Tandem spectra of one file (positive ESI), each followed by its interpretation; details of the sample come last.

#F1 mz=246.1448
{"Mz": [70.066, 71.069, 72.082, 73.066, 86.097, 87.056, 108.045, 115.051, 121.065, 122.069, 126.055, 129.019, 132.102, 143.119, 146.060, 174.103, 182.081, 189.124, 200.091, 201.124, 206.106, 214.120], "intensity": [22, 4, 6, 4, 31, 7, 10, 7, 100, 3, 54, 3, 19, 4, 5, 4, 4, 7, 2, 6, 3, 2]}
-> Ion C10H20N3O4+, likely [M+H]+ of C10H19N3O4; structure open. Confidence 0.97. Retention 6.2 min.
Annotated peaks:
  70.066 C4H8N+
  72.082 C4H10N+
  86.097 C5H12N+
  87.056 C3H7N2O+
  108.045 C6H6NO+
  115.051 C4H7N2O2+
  121.065 C8H9O+
  126.055 C6H8NO2+
  132.102 C6H14NO2+
  146.060 C9H8NO+
  189.124 C8H17N2O3+
  201.124 C9H17N2O3+

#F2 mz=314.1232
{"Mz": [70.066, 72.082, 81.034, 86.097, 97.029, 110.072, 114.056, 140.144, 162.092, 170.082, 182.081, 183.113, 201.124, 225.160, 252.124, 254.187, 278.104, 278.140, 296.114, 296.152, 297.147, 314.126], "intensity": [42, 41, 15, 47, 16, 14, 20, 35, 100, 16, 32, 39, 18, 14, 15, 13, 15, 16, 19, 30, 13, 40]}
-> Tentative composition C14H20NO7+. Confidence 0.84. Retention 6.2 min.
Annotated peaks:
  70.066 C4H8N+
  72.082 C4H10N+
  81.034 C5H5O+
  86.097 C5H12N+
  97.029 C5H5O2+
  114.056 C5H8NO2+
  162.092 C10H12NO+
  170.082 C8H12NO3+
  182.081 C9H12NO3+
  252.124 C13H18NO4+
  278.104 C14H16NO5+
  296.114 C14H18NO6+
  314.126 C14H20NO7+ precursor

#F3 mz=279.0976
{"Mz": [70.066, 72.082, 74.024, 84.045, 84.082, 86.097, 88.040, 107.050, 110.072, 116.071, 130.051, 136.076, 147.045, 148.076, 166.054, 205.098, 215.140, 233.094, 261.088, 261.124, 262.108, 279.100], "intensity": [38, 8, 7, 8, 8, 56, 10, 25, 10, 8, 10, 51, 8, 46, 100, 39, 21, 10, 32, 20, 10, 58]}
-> Tentative composition C13H15N2O5+. Likely class: Carboxylic acids and derivatives. Confidence 0.90. Retention 6.2 min.
Annotated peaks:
  70.066 C4H8N+
  72.082 C4H10N+
  74.024 C2H4NO2+
  84.045 C4H6NO+
  84.082 C5H10N+
  88.040 C3H6NO2+
  107.050 C7H7O+
  116.071 C5H10NO2+
  130.051 C5H8NO3+
  136.076 C8H10NO+
  147.045 C9H7O2+
  148.076 C9H10NO+
  166.054 C11H6N2+•
  205.098 C11H13N2O2+
  233.094 C12H13N2O3+
  261.088 C13H13N2O4+
  279.100 C13H15N2O5+ precursor

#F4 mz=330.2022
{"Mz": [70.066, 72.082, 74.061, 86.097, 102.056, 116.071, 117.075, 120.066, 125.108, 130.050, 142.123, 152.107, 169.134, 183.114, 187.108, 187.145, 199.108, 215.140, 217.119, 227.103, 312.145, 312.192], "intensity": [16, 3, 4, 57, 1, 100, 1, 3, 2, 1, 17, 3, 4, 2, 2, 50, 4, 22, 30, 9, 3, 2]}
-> Composition C15H28N3O5+; not identified further. Likely class: Carboxylic acids and derivatives. May be an in-source fragment. Confidence 1.00. Retention 6.2 min.
Annotated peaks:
  70.066 C4H8N+
  74.061 C3H8NO+
  86.097 C5H12N+
  116.071 C5H10NO2+
  142.123 C8H16NO+
  169.134 C9H17N2O+
  187.145 C9H19N2O2+
  199.108 C9H15N2O3+
  215.140 C10H19N2O3+
  217.119 C9H17N2O4+
  227.103 C10H15N2O4+

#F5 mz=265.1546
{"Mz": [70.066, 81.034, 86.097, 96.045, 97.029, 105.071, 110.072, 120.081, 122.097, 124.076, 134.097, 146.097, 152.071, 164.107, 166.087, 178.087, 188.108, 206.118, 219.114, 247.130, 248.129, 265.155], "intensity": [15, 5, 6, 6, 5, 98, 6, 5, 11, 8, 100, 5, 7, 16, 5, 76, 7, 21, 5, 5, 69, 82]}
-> Composition C14H21N2O3+; not identified further. Confidence 0.98. Retention 6.2 min.
Annotated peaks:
  70.066 C4H8N+
  81.034 C5H5O+
  86.097 C5H12N+
  96.045 C5H6NO+
  97.029 C5H5O2+
  105.071 C8H9+
  120.081 C8H10N+
  122.097 C8H12N+
  124.076 C7H10NO+
  134.097 C9H12N+
  146.097 C10H12N+
  152.071 C8H10NO2+
  164.107 C10H14NO+
  166.087 C9H12NO2+
  178.087 C10H12NO2+
  188.108 C12H14NO+
  206.118 C12H16NO2+
  219.114 C12H15N2O2+
  248.129 C14H18NO3+
  265.155 C14H21N2O3+ precursor

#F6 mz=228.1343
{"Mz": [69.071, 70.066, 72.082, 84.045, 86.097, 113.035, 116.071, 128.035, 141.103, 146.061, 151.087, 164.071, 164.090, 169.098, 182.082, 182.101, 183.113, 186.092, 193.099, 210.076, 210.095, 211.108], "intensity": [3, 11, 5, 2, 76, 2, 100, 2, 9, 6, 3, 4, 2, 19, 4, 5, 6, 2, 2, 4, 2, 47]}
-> Composition C10H18N3O3+; not identified further. Likely class: Carboxylic acids and derivatives. Confidence 0.95. Retention 6.2 min.
Annotated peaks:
  70.066 C4H8N+
  72.082 C4H10N+
  86.097 C5H12N+
  116.071 C5H10NO2+
  141.103 C7H13N2O+
  146.061 C9H8NO+
  169.098 C8H13N2O2+
  182.082 C9H12NO3+
  183.113 C9H15N2O2+
  211.108 C10H15N2O3+

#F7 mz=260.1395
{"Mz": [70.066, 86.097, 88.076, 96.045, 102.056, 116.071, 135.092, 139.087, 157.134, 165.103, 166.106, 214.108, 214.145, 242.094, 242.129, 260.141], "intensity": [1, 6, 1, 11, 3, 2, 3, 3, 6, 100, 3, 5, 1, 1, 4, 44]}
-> Ion C14H18N3O2+, likely [M+H]+ of C14H17N3O2; structure open. Confidence 0.74. Retention 6.2 min.
Annotated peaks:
  86.097 C5H12N+
  96.045 C5H6NO+
  165.103 C9H13N2O+
  260.141 C14H18N3O2+ precursor

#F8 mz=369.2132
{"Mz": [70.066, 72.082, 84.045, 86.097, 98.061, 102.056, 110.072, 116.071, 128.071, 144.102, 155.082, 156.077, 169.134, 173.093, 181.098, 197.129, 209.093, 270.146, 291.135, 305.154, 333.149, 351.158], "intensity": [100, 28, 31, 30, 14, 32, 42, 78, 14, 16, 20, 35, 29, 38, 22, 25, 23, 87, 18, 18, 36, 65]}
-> Ion C17H29N4O5+, likely [M+H]+ of C17H28N4O5; structure open. Likely class: Polypeptides. Confidence 0.99. Retention 6.2 min.
Annotated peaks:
  70.066 C4H8N+
  72.082 C4H10N+
  84.045 C4H6NO+
  86.097 C5H12N+
  98.061 C5H8NO+
  102.056 C4H8NO2+
  110.072 C5H8N3+
  116.071 C5H10NO2+
  128.071 C6H10NO2+
  144.102 C7H14NO2+
  155.082 C7H11N2O2+
  156.077 C6H10N3O2+
  169.134 C9H17N2O+
  173.093 C7H13N2O3+
  181.098 C9H13N2O2+
  197.129 C10H17N2O2+
  209.093 C10H13N2O3+
  270.146 C12H20N3O4+
  291.135 C15H19N2O4+

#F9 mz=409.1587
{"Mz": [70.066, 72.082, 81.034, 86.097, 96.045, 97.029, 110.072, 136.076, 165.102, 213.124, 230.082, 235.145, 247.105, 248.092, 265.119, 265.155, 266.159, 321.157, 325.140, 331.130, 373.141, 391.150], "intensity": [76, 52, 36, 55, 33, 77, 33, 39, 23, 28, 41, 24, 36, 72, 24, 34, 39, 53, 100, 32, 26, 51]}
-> C20H26FN2O4S+ fits the precursor and fragments; [M+H]+ of C20H25FN2O4S. Structure not assigned. Retention 6.2 min.
Annotated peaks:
  70.066 C4H8N+
  72.082 C4H10N+
  86.097 C5H12N+
  136.076 C8H10NO+
  213.124 C10H17N2O3+
  230.082 C13H12NO3+
  235.145 C13H19N2O2+
  248.092 C13H14NO4+
  265.155 C14H21N2O3+
  266.159 C15H24NOS+
  321.157 C18H24FNOS+•
  325.140 C16H22FN2O2S+
  331.130 C18H20FN2OS+
  391.150 C20H24FN2O3S+

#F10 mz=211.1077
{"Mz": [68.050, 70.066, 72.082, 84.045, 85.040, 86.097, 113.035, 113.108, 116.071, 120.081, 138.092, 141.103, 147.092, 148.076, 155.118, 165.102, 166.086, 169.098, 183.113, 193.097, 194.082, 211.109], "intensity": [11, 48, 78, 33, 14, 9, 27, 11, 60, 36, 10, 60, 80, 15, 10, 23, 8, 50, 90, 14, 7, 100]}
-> Composition C10H15N2O3+; not identified further. Likely class: Carboxylic acids and derivatives. Confidence 1.00. Retention 6.2 min.
Annotated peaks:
  68.050 C4H6N+
  70.066 C4H8N+
  72.082 C4H10N+
  84.045 C4H6NO+
  85.040 C3H5N2O+
  86.097 C5H12N+
  113.035 C4H5N2O2+
  113.108 C6H13N2+
  116.071 C5H10NO2+
  120.081 C8H10N+
  138.092 C8H12NO+
  141.103 C7H13N2O+
  147.092 C9H11N2+
  148.076 C9H10NO+
  155.118 C8H15N2O+
  165.102 C9H13N2O+
  166.086 C9H12NO2+
  169.098 C8H13N2O2+
  183.113 C9H15N2O2+
  194.082 C10H12NO3+
  211.109 C10H15N2O3+ precursor

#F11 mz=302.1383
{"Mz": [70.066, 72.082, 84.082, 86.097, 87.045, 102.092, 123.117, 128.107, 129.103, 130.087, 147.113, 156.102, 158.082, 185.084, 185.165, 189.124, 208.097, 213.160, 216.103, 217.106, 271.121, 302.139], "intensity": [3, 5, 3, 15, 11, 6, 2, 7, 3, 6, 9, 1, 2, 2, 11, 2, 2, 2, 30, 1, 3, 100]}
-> Tentative composition C17H20NO4+. Confidence 0.72. Retention 6.2 min.
Annotated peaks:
  70.066 C4H8N+
  72.082 C4H10N+
  84.082 C5H10N+
  86.097 C5H12N+
  87.045 C4H7O2+
  102.092 C5H12NO+
  123.117 C9H15+
  128.107 C7H14NO+
  130.087 C6H12NO2+
  156.102 C8H14NO2+
  158.082 C7H12NO3+
  208.097 C11H14NO3+
  216.103 C13H14NO2+
  271.121 C16H17NO3+•
  302.139 C17H20NO4+ precursor

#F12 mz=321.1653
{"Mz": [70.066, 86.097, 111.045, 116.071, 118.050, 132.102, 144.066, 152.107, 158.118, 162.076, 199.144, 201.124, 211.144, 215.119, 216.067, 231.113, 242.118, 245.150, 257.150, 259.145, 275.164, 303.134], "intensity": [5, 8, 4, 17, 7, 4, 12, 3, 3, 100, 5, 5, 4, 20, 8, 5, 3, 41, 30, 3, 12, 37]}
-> Ion C13H25N2O7+, likely [M+H]+ of C13H24N2O7; structure open. Likely class: Carboxylic acids and derivatives. Confidence 0.98. Retention 6.2 min.
Annotated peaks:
  70.066 C4H8N+
  86.097 C5H12N+
  116.071 C5H10NO2+
  118.050 C4H8NO3+
  144.066 C6H10NO3+
  162.076 C6H12NO4+
  199.144 C10H19N2O2+
  201.124 C9H17N2O3+
  211.144 C11H19N2O2+
  231.113 C13H15N2O2+
  245.150 C11H21N2O4+
  257.150 C12H21N2O4+

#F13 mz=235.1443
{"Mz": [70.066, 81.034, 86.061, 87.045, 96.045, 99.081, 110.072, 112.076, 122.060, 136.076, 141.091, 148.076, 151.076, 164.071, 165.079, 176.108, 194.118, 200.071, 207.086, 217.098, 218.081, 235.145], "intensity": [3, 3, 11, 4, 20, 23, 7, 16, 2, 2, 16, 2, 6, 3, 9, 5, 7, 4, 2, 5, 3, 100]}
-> Composition C13H19N2O2+; not identified further. May be an in-source fragment. Confidence 0.94. Retention 6.2 min.
Annotated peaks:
  70.066 C4H8N+
  81.034 C5H5O+
  86.061 C4H8NO+
  87.045 C4H7O2+
  96.045 C5H6NO+
  99.081 C6H11O+
  112.076 C6H10NO+
  122.060 C7H8NO+
  136.076 C8H10NO+
  141.091 C8H13O2+
  148.076 C9H10NO+
  151.076 C9H11O2+
  164.071 C9H10NO2+
  165.079 C9H11NO2+•
  176.108 C11H14NO+
  194.118 C11H16NO2+
  235.145 C13H19N2O2+ precursor

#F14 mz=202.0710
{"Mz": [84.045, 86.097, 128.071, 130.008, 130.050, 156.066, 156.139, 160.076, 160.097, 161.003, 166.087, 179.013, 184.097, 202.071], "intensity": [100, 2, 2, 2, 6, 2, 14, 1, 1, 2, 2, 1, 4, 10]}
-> Composition C8H12NO5+; not identified further. Confidence 0.97. Retention 6.2 min.
Annotated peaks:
  84.045 C4H6NO+
  130.050 C5H8NO3+
  202.071 C8H12NO5+ precursor

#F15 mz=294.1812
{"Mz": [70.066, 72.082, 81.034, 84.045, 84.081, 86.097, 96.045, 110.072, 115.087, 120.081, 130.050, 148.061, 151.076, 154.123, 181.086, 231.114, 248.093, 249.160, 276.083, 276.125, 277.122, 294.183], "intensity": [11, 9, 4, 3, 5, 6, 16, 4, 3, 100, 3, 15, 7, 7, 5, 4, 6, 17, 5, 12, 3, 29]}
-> Tentative composition C15H24N3O3+. Likely class: Carboxylic acids and derivatives. Confidence 0.81. Retention 6.2 min.
Annotated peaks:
  70.066 C4H8N+
  72.082 C4H10N+
  81.034 C5H5O+
  84.081 C5H10N+
  86.097 C5H12N+
  96.045 C5H6NO+
  120.081 C8H10N+
  151.076 C9H11O2+
  154.123 C9H16NO+
  231.114 C13H15N2O2+
  249.160 C14H21N2O2+
  294.183 C15H24N3O3+ precursor

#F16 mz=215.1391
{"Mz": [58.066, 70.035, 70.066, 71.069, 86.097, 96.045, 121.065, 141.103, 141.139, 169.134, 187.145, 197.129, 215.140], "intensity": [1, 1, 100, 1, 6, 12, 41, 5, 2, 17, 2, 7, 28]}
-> Composition C10H19N2O3+; not identified further. Confidence 1.00. Retention 6.2 min.
Annotated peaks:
  70.066 C4H8N+
  86.097 C5H12N+
  96.045 C5H6NO+
  121.065 C8H9O+
  141.103 C7H13N2O+
  169.134 C9H17N2O+
  197.129 C10H17N2O2+
  215.140 C10H19N2O3+ precursor

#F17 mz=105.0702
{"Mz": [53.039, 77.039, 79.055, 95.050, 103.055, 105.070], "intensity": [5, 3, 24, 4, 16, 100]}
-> Composition C8H9+; not identified further. May be an in-source fragment. Confidence 1.00. Retention 6.2 min.
Annotated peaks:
  53.039 C4H5+
  77.039 C6H5+
  79.055 C6H7+
  105.070 C8H9+ precursor

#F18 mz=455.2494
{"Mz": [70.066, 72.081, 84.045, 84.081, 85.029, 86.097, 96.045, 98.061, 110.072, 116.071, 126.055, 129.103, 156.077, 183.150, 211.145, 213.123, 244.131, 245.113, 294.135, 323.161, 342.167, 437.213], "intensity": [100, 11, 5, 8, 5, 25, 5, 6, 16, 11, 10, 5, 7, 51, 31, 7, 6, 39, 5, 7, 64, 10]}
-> Ion C21H35N4O7+, likely [M+H]+ of C21H34N4O7; structure open. Likely class: Polypeptides. Confidence 1.00. Retention 6.2 min.
Annotated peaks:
  70.066 C4H8N+
  72.081 C4H10N+
  84.045 C4H6NO+
  84.081 C5H10N+
  85.029 C4H5O2+
  86.097 C5H12N+
  96.045 C5H6NO+
  98.061 C5H8NO+
  110.072 C5H8N3+
  116.071 C5H10NO2+
  126.055 C6H8NO2+
  129.103 C6H13N2O+
  156.077 C6H10N3O2+
  183.150 C10H19N2O+
  211.145 C11H19N2O2+
  244.131 C10H18N3O4+
  245.113 C10H17N2O5+
  294.135 C15H20NO5+
  323.161 C16H23N2O5+
  342.167 C15H24N3O6+

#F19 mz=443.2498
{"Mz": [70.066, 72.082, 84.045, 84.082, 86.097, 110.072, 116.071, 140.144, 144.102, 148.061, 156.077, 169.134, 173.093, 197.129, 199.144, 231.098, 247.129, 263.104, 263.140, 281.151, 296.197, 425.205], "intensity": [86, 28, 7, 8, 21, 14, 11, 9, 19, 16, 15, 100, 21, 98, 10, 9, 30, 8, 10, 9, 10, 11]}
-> Ion C20H35N4O7+, likely [M+H]+ of C20H34N4O7; structure open. Confidence 0.98. Retention 6.2 min.
Annotated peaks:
  70.066 C4H8N+
  72.082 C4H10N+
  84.045 C4H6NO+
  84.082 C5H10N+
  86.097 C5H12N+
  110.072 C5H8N3+
  116.071 C5H10NO2+
  140.144 C9H18N+
  144.102 C7H14NO2+
  148.061 C5H10NO4+
  156.077 C6H10N3O2+
  169.134 C9H17N2O+
  173.093 C7H13N2O3+
  197.129 C10H17N2O2+
  199.144 C10H19N2O2+
  231.098 C9H15N2O5+
  247.129 C10H19N2O5+
  263.140 C14H19N2O3+
  281.151 C14H21N2O4+
  296.197 C15H26N3O3+

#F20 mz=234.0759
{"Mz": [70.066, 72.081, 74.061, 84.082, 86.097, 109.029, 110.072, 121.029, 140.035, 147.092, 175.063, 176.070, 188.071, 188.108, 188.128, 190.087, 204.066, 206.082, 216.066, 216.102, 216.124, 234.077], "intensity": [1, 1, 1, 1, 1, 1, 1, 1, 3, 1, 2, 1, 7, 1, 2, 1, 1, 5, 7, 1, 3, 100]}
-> Ion C12H12NO4+, likely [M+H]+ of C12H11NO4; structure open. Confidence 0.71. Retention 6.2 min.
Annotated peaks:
  70.066 C4H8N+
  109.029 C6H5O2+
  121.029 C7H5O2+
  140.035 C6H6NO3+
  175.063 C10H9NO2+•
  176.070 C10H10NO2+
  188.071 C11H10NO2+
  190.087 C11H12NO2+
  204.066 C11H10NO3+
  206.082 C11H12NO3+
  216.066 C12H10NO3+
  234.077 C12H12NO4+ precursor

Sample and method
Source given for the study: cereal vinegar sediment (food)
MS platform: Q Exactive HF-X
Study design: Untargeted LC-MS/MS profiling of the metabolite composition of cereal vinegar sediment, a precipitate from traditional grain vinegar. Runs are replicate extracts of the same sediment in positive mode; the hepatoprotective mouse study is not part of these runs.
Extract: 80% methanol
Method: positive mode, HSS T3, Q Exactive HF-X
Material: cereal vinegar sediment
Dataset: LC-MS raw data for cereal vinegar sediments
